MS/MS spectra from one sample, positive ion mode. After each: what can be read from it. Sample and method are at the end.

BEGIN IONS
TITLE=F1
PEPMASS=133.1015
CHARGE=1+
79.055 2 C6H7+ (C4H6 lost)
91.054 10 C7H7+ (C3H6 lost)
93.070 2 C7H9+ (C3H4 lost)
95.049 1
103.054 1
105.070 38 C8H9+ (C2H4 lost)
115.054 1
117.070 1
118.078 2
131.086 4
133.101 100 precursor
END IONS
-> The ion is C10H13+. Confidence 1.00. RT = 3.9 min

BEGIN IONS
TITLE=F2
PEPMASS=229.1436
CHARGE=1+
79.055 1
81.070 9 C6H9+ (C6H12O4 lost)
83.086 7 C6H11+ (C6H10O4 lost)
85.065 3
91.054 5 C7H7+ (C5H14O4 lost)
93.070 4
95.049 1
95.086 7 C7H11+ (C5H10O4 lost)
105.070 1
107.086 2
109.065 1
109.101 100 C8H13+ (C4H8O4 lost)
111.081 5 C7H11O+ (C5H10O3 lost)
119.086 10 C9H11+ (C3H10O4 lost)
125.096 1
131.086 1
137.096 6 C9H13O+ (C3H8O3 lost)
143.086 1
145.101 1
155.107 9 C9H15O2+ (C3H6O2 lost)
159.117 2
169.101 1
171.117 1
173.118 22 C9H17O3+ (C3H4O lost)
183.117 1
184.178 5
211.148 1
229.143 40 precursor
END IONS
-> C12H21O4+; most likely C12H20O4 as [M+H]+. No structure assigned. Confidence 0.92. RT = 4.0 min

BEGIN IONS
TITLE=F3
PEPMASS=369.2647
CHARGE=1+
79.055 34 C6H7+
81.070 65 C6H9+
83.086 35 C6H11+
91.054 30 C7H7+
93.070 55 C7H9+
95.049 20 C6H7O+
95.086 53 C7H11+
97.065 22 C6H9O+
97.101 22 C7H13+
99.081 29 C6H11O+
105.070 29 C8H9+
107.086 43 C8H11+
109.101 42 C8H13+
111.081 24 C7H11O+
119.086 34 C9H11+
121.101 37
125.096 29
133.102 29 C10H13+
135.117 26 C10H15+
147.117 40 C11H15+
149.133 18 C11H17+
151.112 39 C10H15O+
161.133 22 C12H17+
163.112 23 C11H15O+
165.128 42 C11H17O+
277.217 100 C18H29O2+ (C3H8O3 lost)
351.254 35 C21H35O4+ (H2O lost)
369.265 37 precursor
END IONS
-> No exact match. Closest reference: MG 18:2 ([M+H]+ 355.2843), shifted by +13.9793 (+O -H2). Ion C21H37O5+, neutral C21H36O5. The formula is firmer than the structure. RT = 4.0 min

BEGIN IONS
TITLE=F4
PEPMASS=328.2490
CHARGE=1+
81.070 8 C6H9+
83.086 1
93.070 1
95.049 1
95.086 8 C7H11+
97.065 1
97.101 1
113.060 3
116.071 2
137.133 2
154.159 7 C10H20N+ (C8H14O4 lost)
164.115 1
170.191 3
172.170 100 C10H22NO+ (C8H12O3 lost)
184.097 2
196.170 13 C12H22NO+ (C6H12O3 lost)
264.233 1
275.201 1
292.228 3
293.212 2
310.238 18 C18H32NO3+ (H2O lost)
328.249 31 precursor
END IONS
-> The ion is C18H34NO4+. Confidence 0.99. RT = 4.0 min

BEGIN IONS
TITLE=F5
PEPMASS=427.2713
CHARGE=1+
79.055 30 C6H7+
81.070 44 C6H9+
83.049 51 C5H7O+
85.065 16 C5H9O+
91.054 27 C7H7+
93.070 33 C7H9+
95.049 28 C6H7O+
95.086 21 C7H11+
97.065 19 C6H9O+
97.101 17 C7H13+
99.044 36 C5H7O2+
99.081 42 C6H11O+
101.060 22 C5H9O2+
105.070 21 C8H9+
107.086 45 C8H11+
109.065 100 C7H9O+
111.081 17 C7H11O+
119.086 15 C9H11+
121.101 15
123.081 20
125.096 41
127.076 26 C7H11O2+
131.086 19 C10H11+
133.101 19 C10H13+
145.101 15 C11H13+
149.096 13 C10H13O+
153.091 14 C9H13O2+
189.112 13 C9H17O4+
END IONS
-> Formula only (level 4): C23H38O7, [M+H]+. RT = 4.0 min

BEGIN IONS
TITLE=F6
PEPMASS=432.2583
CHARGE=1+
79.055 9 C6H7+
81.070 7 C6H9+
83.086 13 C6H11+
93.070 7 C7H9+
95.049 4 C6H7O+
95.086 5 C7H11+
97.101 31 C7H13+
99.044 9 C5H7O2+
107.086 27 C8H11+
109.101 4 C8H13+
111.081 5 C7H11O+
123.080 5
124.112 11 C8H14N+
125.096 46
133.101 5 C10H13+
135.081 22
142.123 13 C8H16NO+
152.107 7 C9H14NO+
153.091 19 C9H13O2+
170.118 100 C9H16NO2+
171.103 8 C9H15O3+
188.129 5 C9H18NO3+
189.112 27 C9H17O4+
227.129 23 C12H19O4+
244.155 9 C12H22NO4+ (C9H16O4 lost)
245.139 22 C12H21O5+ (C9H17NO3 lost)
397.222 5 C21H33O7+ (H2O + NH3 lost)
414.249 25 C21H36NO7+ (H2O lost)
END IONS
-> C21H38NO8+; most likely C21H37NO8 as [M+H]+. No structure assigned. Confidence 0.93. RT = 3.9 min

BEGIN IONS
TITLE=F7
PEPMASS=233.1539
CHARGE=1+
81.070 9 C6H9+ (C9H12O2 lost)
93.070 12 C7H9+ (C8H12O2 lost)
95.086 6 C7H11+ (C8H10O2 lost)
105.070 20 C8H9+ (C7H12O2 lost)
107.086 12 C8H11+ (C7H10O2 lost)
109.065 11 C7H9O+ (C8H12O lost)
119.086 12 C9H11+ (C6H10O2 lost)
121.065 7 C8H9O+ (C7H12O lost)
123.081 7
131.086 14 C10H11+ (C5H10O2 lost)
133.101 12 C10H13+ (C5H8O2 lost)
135.081 17
145.101 16 C11H13+ (C4H8O2 lost)
147.117 17 C11H15+ (C4H6O2 lost)
151.112 8 C10H15O+ (C5H6O lost)
157.102 25 C12H13+ (C3H8O2 lost)
159.081 7 C11H11O+ (C4H10O lost)
159.117 12 C12H15+ (C3H6O2 lost)
163.112 9 C11H15O+ (C4H6O lost)
173.097 11 C12H13O+ (C3H8O lost)
173.133 22 C13H17+ (C2H4O2 lost)
175.112 100 C12H15O+ (C3H6O lost)
187.148 9 C14H19+ (CH2O2 lost)
189.128 13 C13H17O+ (C2H4O lost)
191.143 19 C13H19O+ (C2H2O lost)
197.133 13 C15H17+ (2 H2O lost)
215.144 31 C15H19O+ (H2O lost)
233.154 71 precursor
END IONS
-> The ion is C15H21O2+. Confidence 1.00. RT = 3.9 min

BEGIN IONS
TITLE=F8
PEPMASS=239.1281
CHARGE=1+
79.055 45 C6H7+ (C7H12O4 lost)
81.070 83 C6H9+ (C7H10O4 lost)
91.054 33 C7H7+ (C6H12O4 lost)
93.070 84 C7H9+ (C6H10O4 lost)
95.049 100 C6H7O+ (C7H12O3 lost)
95.086 75 C7H11+ (C6H8O4 lost)
97.065 45 C6H9O+ (C7H10O3 lost)
99.044 52 C5H7O2+ (C8H12O2 lost)
105.070 50 C8H9+ (C5H10O4 lost)
107.086 81 C8H11+ (C5H8O4 lost)
109.065 50 C7H9O+ (C6H10O3 lost)
109.102 41 C8H13+ (C5H6O4 lost)
111.081 51 C7H11O+ (C6H8O3 lost)
119.086 71 C9H11+ (C4H8O4 lost)
121.101 38
123.081 45
125.060 29 C7H9O2+ (C6H10O2 lost)
133.102 44 C10H13+ (C3H6O4 lost)
135.081 37
137.096 45 C9H13O+ (C4H6O3 lost)
147.117 32 C11H15+ (C2H4O4 lost)
149.097 32 C10H13O+ (C3H6O3 lost)
153.091 59 C9H13O2+ (C4H6O2 lost)
179.107 37 C11H15O2+ (C2H4O2 lost)
193.123 32 C12H17O2+ (CH2O2 lost)
221.118 41 C13H17O3+ (H2O lost)
221.154 49
239.126 47 precursor
END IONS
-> The ion is C13H19O4+. Confidence 0.98. RT = 4.0 min

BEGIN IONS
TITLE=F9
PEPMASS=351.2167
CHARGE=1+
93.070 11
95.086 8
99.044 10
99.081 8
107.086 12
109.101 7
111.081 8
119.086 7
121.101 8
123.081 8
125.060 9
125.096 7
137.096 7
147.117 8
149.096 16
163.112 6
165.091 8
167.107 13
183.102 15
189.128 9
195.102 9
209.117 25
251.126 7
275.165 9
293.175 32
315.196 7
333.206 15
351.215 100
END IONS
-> No confident match or formula. RT = 3.9 min

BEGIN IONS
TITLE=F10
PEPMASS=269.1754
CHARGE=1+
79.055 37 C6H7+ (C9H18O4 lost)
81.070 100 C6H9+ (C9H16O4 lost)
83.049 10 C5H7O+ (C10H18O3 lost)
83.086 23 C6H11+ (C9H14O4 lost)
85.065 8 C5H9O+ (C10H16O3 lost)
91.054 23 C7H7+ (C8H18O4 lost)
93.070 82 C7H9+ (C8H16O4 lost)
95.049 8 C6H7O+ (C9H18O3 lost)
95.086 32 C7H11+ (C8H14O4 lost)
97.065 19 C6H9O+ (C9H16O3 lost)
99.044 6 C5H7O2+ (C10H18O2 lost)
99.081 6 C6H11O+ (C9H14O3 lost)
105.070 11 C8H9+ (C7H16O4 lost)
107.086 47 C8H11+ (C7H14O4 lost)
109.065 7 C7H9O+ (C8H16O3 lost)
109.101 8 C8H13+ (C7H12O4 lost)
111.081 14 C7H11O+ (C8H14O3 lost)
117.070 18 C9H9+ (C6H16O4 lost)
121.101 28
123.117 8 C9H15+ (C6H10O4 lost)
131.086 18 C10H11+ (C5H14O4 lost)
133.101 22 C10H13+ (C5H12O4 lost)
135.117 17 C10H15+ (C5H10O4 lost)
149.133 49 C11H17+ (C4H8O4 lost)
159.117 33 C12H15+ (C3H10O4 lost)
177.128 13 C12H17O+ (C3H8O3 lost)
195.138 12 C12H19O2+ (C3H6O2 lost)
269.175 68 precursor
END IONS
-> The ion is C15H25O4+. Confidence 1.00. RT = 4.0 min

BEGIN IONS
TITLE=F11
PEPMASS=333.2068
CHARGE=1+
81.070 5 C6H9+
93.070 8 C7H9+
95.086 6 C7H11+
99.044 8 C5H7O2+
105.070 6 C8H9+
107.086 9 C8H11+
109.065 7 C7H9O+
111.081 6 C7H11O+
119.086 6 C9H11+
121.065 6 C8H9O+
123.081 8
125.096 5
131.086 6 C10H11+
135.081 8
137.060 7 C8H9O2+ (C12H20O2 lost)
145.101 8 C11H13+ (C9H16O4 lost)
147.117 8 C11H15+ (C9H14O4 lost)
149.096 8 C10H13O+ (C10H16O3 lost)
159.117 6 C12H15+ (C8H14O4 lost)
161.096 5 C11H13O+ (C9H16O3 lost)
163.112 5 C11H15O+ (C9H14O3 lost)
167.071 7 C9H11O3+ (C11H18O lost)
171.117 9 C13H15+ (C7H14O4 lost)
183.102 7 C10H15O3+ (C10H14O lost)
189.127 13 C13H17O+ (C7H12O3 lost)
205.123 7 C13H17O2+ (C7H12O2 lost)
315.196 11 C20H27O3+ (H2O lost)
333.205 100 precursor
END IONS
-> The ion is C20H29O4+. Confidence 1.00. RT = 4.0 min

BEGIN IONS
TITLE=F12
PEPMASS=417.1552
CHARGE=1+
79.055 6 C6H7+
81.070 5 C6H9+
83.086 4
95.086 4 C7H11+
97.101 7 C7H13+
103.054 6 C8H7+
107.049 7 C7H7O+
107.086 5 C8H11+
109.065 4
109.101 13 C8H13+
119.086 4
125.096 9
131.049 16 C9H7O+
135.081 3
145.065 6 C10H9O+
148.052 5
155.107 3
163.076 13 C10H11O2+
167.071 100 C9H11O3+
173.060 22 C11H9O2+
173.118 8 C9H17O3+
181.050 72 C9H9O4+
191.071 59 C11H11O3+
205.086 6 C12H13O3+
233.081 11 C13H13O4+ (C9H12O4 lost)
235.097 6 C13H15O4+ (C9H10O4 lost)
387.145 12 C21H23O7+ (CH2O lost)
417.155 19 precursor
END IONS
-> The ion is C22H25O8+. Likely class: Furanoid lignans. Confidence 0.97. RT = 3.9 min

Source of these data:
Species named by the depositors: Homo sapiens
MS platform: Q Exactive
Material: surface swab
Extract: ethanol
Setting: house
Project: Homechem LCMS data
